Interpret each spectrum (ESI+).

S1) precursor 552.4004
{(184.0720, 100) = C5H15NO4P+ / (104.1064, 39) = C5H14NO+ / (233.0892, 33) / (552.3978, 21) = C28H59NO7P+ precursor / (195.0975, 17) / (282.2789, 16) = C18H36NO+ / (370.3427, 16) / (337.2038, 15) / (124.9969, 14) / (258.2803, 13) / (323.2076, 13) / (258.1098, 13) / (242.1462, 13) / (215.1057, 12) = C14H15O2+ / (173.0222, 12) / (211.0923, 12) / (303.2750, 12) / (539.2588, 12) / (326.0945, 12) / (326.2022, 12) / (534.3945, 11) / (393.2460, 11) / (182.0025, 11) / (105.1110, 11) / (181.0222, 11) / (264.1324, 11) / (222.1452, 11) / (272.2909, 11) / (286.3000, 11) / (244.0338, 10) / (120.0877, 10) / (185.0688, 10) = C8H11NO4+• / (313.2112, 10) = C14H34O5P+ / (119.0856, 10) = C9H11+ / (237.1125, 10) = C13H17O4+ / (311.2336, 10) = C15H36O4P+}
What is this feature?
LPC 20:0, C28H58NO7P, [M+H]+; lysophosphatidylcholine by its class-specific fragments. Elutes at 8.1 min.

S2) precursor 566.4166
{(425.3976, 100) = C27H53O3+ / (426.4007, 29) / (266.1359, 21) = C14H20NO4+ / (248.1245, 20) / (394.4026, 12) = C26H52NO+ / (155.0067, 8) / (249.1245, 8) = C11H22O4P+ / (95.0847, 8) = C7H11+ / (111.1171, 7) = C8H15+ / (174.1274, 7) = C12H16N+ / (142.0258, 7) = C2H9NO4P+ / (427.3940, 7) / (109.0969, 6) / (425.4777, 6) / (202.1196, 6) / (198.0584, 6) / (369.3636, 5) / (423.3890, 5) / (564.4346, 5) / (184.0725, 5) / (507.3977, 5) / (149.1237, 5) / (269.3013, 5) / (285.2961, 5) / (196.0639, 5) / (199.2092, 5) / (239.1460, 5) / (252.2635, 5) / (449.4077, 5) = C26H58O3P+ / (174.0513, 5) = C3H13NO5P+ / (283.1637, 5) / (391.2072, 5) / (156.0132, 4) / (266.1851, 4) = C12H29NO3P+ / (546.5270, 4) / (124.0124, 4)}
What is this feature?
Fragments are those of a lysophosphatidylethanolamine. Mass fits LPE 24:0, C29H60NO7P, as [M+H]+. Elutes at 9.3 min.

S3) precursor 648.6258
{(264.2658, 100) = C18H34N+ / (265.2706, 34) / (646.6219, 15) / (282.2766, 13) = C18H36NO+ / (252.2650, 10) / (304.1616, 8) / (646.4755, 7) / (616.5985, 6) = C41H78NO2+ (CH4O lost) / (322.1556, 6) / (305.1514, 6) / (600.6120, 6) / (613.4812, 6) / (332.2148, 5) / (266.2737, 5) / (190.1222, 5) = C12H16NO+ / (379.2267, 5) / (229.1475, 5) / (378.2258, 5) / (174.1297, 5) / (587.4714, 5) / (282.3170, 5) / (378.3735, 5) = C25H48NO+ / (126.1061, 4) / (353.3589, 4) / (149.0337, 4) / (135.1195, 4) / (138.1098, 4) / (286.3131, 4) / (265.2212, 4) / (179.1752, 4) / (528.4099, 4) / (406.2196, 4) / (630.6240, 4) / (139.0623, 4) / (601.6137, 4) / (269.2486, 4)}
What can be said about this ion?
Lipid: Cer 18:1;O2/24:1 (C42H81NO3, [M+H]+). Double-bond positions are not determined. Elutes at 10.1 min.

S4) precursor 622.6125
{(264.2663, 100) = C18H34N+ / (282.2807, 41) / (265.2701, 30) / (619.4579, 13) / (508.5446, 12) = C34H70NO+ / (620.4796, 11) / (252.2641, 11) / (266.2741, 11) / (286.3013, 11) / (509.5514, 10) / (619.5969, 9) / (251.1814, 8) / (327.3343, 8) / (308.3366, 8) / (116.0808, 8) / (333.3102, 8) / (227.2017, 7) / (282.3544, 7) / (306.3223, 7) / (254.2689, 7) / (444.3727, 7) / (311.3003, 7) / (112.0956, 7) / (268.2839, 7) / (135.1144, 7) / (185.1295, 7) / (620.5213, 7) / (329.1531, 7) / (340.3479, 7) / (511.5656, 7) / (357.3032, 7) / (308.2982, 6) / (125.0925, 6) / (253.2731, 6) / (314.2324, 6) / (323.1397, 6)}
What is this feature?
Head-group and chain ions give ceramide: Cer 18:1;O2/22:0, C40H79NO3, [M+H]+. Elutes at 10.2 min.

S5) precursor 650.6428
{(264.2673, 100) = C18H34N+ / (282.2768, 29) = C18H36NO+ / (252.2662, 21) = C17H34N+ / (265.2678, 20) / (255.2306, 17) = C16H31O2+ / (537.5711, 11) / (647.6094, 10) / (647.5341, 10) / (284.2687, 9) / (610.6985, 9) / (603.6888, 9) / (121.1030, 8) / (175.8445, 8) / (182.1878, 8) / (107.0891, 8) / (480.5590, 8) / (294.9963, 8) / (324.1880, 8) / (151.1429, 8) / (273.2993, 8) / (369.9607, 8) / (648.3369, 8) / (648.4565, 7) / (96.0759, 7) / (619.5139, 7) / (509.4657, 7) / (189.1189, 7) / (311.0517, 7) / (366.3281, 7) / (449.3445, 7) / (634.6453, 7) / (253.2654, 7) / (254.8909, 7) / (292.3020, 7) / (604.6220, 7) / (165.1337, 7)}
Which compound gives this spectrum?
Lipid: Cer 18:1;O2/24:0 (C42H83NO3, [M+H]+). Double-bond positions are not determined. Elutes at 11.6 min.

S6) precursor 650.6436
{(264.2661, 100) = C18H34N+ / (282.2762, 29) = C18H36NO+ / (265.2690, 24) / (648.5999, 8) / (647.6335, 7) / (252.2661, 7) = C17H34N+ / (284.2877, 6) / (632.6387, 6) / (283.2800, 6) / (368.3879, 5) = C24H50NO+ / (253.2661, 5) / (264.3118, 5) / (149.1309, 4) = C11H17+ / (468.5417, 4) / (393.3922, 4) / (266.2701, 4) / (264.0616, 4) / (537.5762, 4) / (275.1657, 4) / (95.0905, 4) / (250.2498, 4) / (614.6213, 4) / (105.0683, 3) / (112.0388, 3) / (200.1136, 3) / (287.3167, 3) / (345.3098, 3) / (353.1894, 3) / (634.6539, 3) / (635.6838, 3) / (116.0680, 3) / (125.1259, 3) / (286.2731, 3) / (536.5654, 3) / (647.4247, 3) / (155.0908, 3)}
What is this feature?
ceramide; Cer 18:1;O2/24:0; C42H83NO3; [M+H]+. Elutes at 12.1 min.

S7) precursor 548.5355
{(264.2664, 100) = C18H34N+ / (282.3076, 33) / (268.2973, 28) = C18H38N+ / (270.3144, 25) = C18H40N+ / (546.5762, 24) / (492.5450, 21) = C34H70N+ (C2O2 lost) / (265.2675, 20) / (510.5524, 20) / (310.3100, 17) = C20H40NO+ / (254.2814, 17) / (519.5562, 17) / (240.2658, 16) / (282.2787, 15) = C18H36NO+ / (97.0802, 15) / (545.5489, 15) / (520.5582, 14) / (506.5641, 14) / (258.2817, 12) / (253.2680, 12) / (267.1487, 12) / (476.4355, 12) / (235.0956, 12) / (252.2630, 11) / (305.2930, 11) / (546.3167, 11) / (295.2758, 11) / (328.2482, 11) / (531.4896, 11) / (271.3304, 11) / (479.2689, 10) / (95.0865, 10) / (178.0920, 10) / (473.0570, 10) / (283.2799, 10) / (377.3648, 10) / (494.5656, 10)}
Best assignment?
Head-group and chain ions give ceramide: Cer 18:1;O2/18:0, C36H71NO3, [M+H-H2O]+. Elutes at 12.4 min.

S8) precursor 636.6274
{(264.2660, 100) = C18H34N+ / (265.2686, 45) / (282.2773, 31) = C18H36NO+ / (252.2643, 13) / (618.6171, 11) = C41H80NO2+ (H2O lost) / (283.2792, 10) / (354.3727, 9) = C23H48NO+ / (265.1739, 9) / (123.1216, 8) / (634.7416, 8) / (293.2948, 8) / (510.5052, 8) / (511.5533, 8) / (322.0401, 7) / (135.1200, 7) / (634.5972, 7) / (198.1107, 7) / (282.3131, 7) = C19H40N+ / (325.3126, 6) / (520.5751, 6) / (633.6404, 6) / (239.2626, 6) / (264.3256, 6) / (163.0708, 6) / (250.2471, 6) / (294.8629, 6) / (97.1014, 6) = C7H13+ / (338.1803, 6) / (634.6946, 6) / (176.1107, 6) / (308.2948, 6) = C20H38NO+ / (268.2622, 6) = C17H34NO+ / (619.6292, 6) / (197.1813, 5) / (266.2623, 5) / (319.2102, 5)}
Best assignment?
Level 3: Cer 18:1;O2/23:0 | C41H81NO3 | [M+H]+. Elutes at 12.7 min.

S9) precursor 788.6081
{(184.0714, 100) = C5H15NO4P+ / (605.5478, 27) = C39H73O4+ / (185.0758, 18) / (204.0845, 16) = C8H14NO5+ / (707.2358, 13) / (136.1177, 12) / (229.1421, 12) = C12H21O4+ / (606.5578, 12) / (666.6418, 10) / (647.0526, 10) / (157.0879, 10) / (564.5853, 10) / (634.9733, 9) / (724.5914, 9) / (605.4932, 9) / (542.8114, 9) / (598.0807, 8) / (621.6738, 8) / (375.1103, 8) / (788.6179, 8) = C44H87NO8P+ precursor / (443.2221, 7) / (786.6050, 7) / (313.2719, 7) = C19H37O3+ / (599.4037, 7) / (742.7585, 7) / (178.0501, 7) = C9H8NO3+ / (339.2933, 7) / (639.2585, 7) / (584.7186, 6) / (603.5396, 6) / (621.2873, 6) / (742.4390, 6) / (127.0839, 6) / (538.1436, 6) / (776.8118, 6) / (603.8800, 6)}
Identity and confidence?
Fragments are those of a phosphatidylcholine. Mass fits PC 36:1, C44H86NO8P, as [M+H]+. Elutes at 13.5 min.

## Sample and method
Organism or sample type: Homo sapiens
Acquired on: maXis
Material: cystic fibrosis sputum
Clinical group: cystic fibrosis
Dose: pH 7.5
Treatment: culture in medium at set pH
Project: WinCF pH Experiment Dec 2015
